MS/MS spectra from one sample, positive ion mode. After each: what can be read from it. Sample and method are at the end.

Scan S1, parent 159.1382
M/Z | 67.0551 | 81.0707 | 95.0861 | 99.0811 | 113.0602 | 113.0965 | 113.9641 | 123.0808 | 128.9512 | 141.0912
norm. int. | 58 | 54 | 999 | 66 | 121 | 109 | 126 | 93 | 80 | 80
ann | C5H7+ (loss of C4H12O2) | C6H9+ (loss of C3H10O2) | C7H11+ (loss of C2H8O2) | C6H11O+ (loss of C3H8O) | - | C7H13O+ (loss of C2H6O) | - | - | - | -
Likely formula C9H18O2 ([M+H]+, ion C9H19O2+). Estimated probability 0.96. Retention time: 10.6 min.

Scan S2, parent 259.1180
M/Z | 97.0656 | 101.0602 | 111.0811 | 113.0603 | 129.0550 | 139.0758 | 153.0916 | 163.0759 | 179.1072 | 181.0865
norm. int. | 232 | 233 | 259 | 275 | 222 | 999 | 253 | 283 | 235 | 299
ann | C6H9O+ | C5H9O2+ | C7H11O+ | C6H9O2+ | C6H9O3+ | C8H11O2+ | C9H13O2+ | C10H11O2+ (loss of C2H8O4) | C11H15O2+ (loss of CH4O4) | C10H13O3+ (loss of C2H6O3)
Likely formula C12H18O6 ([M+H]+, ion C12H19O6+). Estimated probability 0.83. Retention time: 10.6 min.

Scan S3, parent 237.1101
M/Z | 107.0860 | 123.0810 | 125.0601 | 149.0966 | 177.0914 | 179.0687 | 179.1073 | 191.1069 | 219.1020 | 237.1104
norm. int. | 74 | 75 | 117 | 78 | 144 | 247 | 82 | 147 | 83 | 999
ann | C8H11+ | - | C7H9O2+ | C10H13O+ (loss of CH5NaO3) | C11H13O2+ (loss of H5NaO2) | C8H12NaO3+ (loss of C3H6O) | C11H15O2+ (loss of H3NaO2) | - | - | C11H18NaO4+ precursor
The ion is C11H18NaO4+. This ion alone may not settle the call. Estimated probability 0.98. Retention time: 10.6 min.

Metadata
Source given for the study: C57BL/6
MS platform: Q-Exactive
Study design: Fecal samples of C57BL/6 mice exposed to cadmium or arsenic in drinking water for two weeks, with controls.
Method: nanoLC Q-Exactive positive DDA
Title: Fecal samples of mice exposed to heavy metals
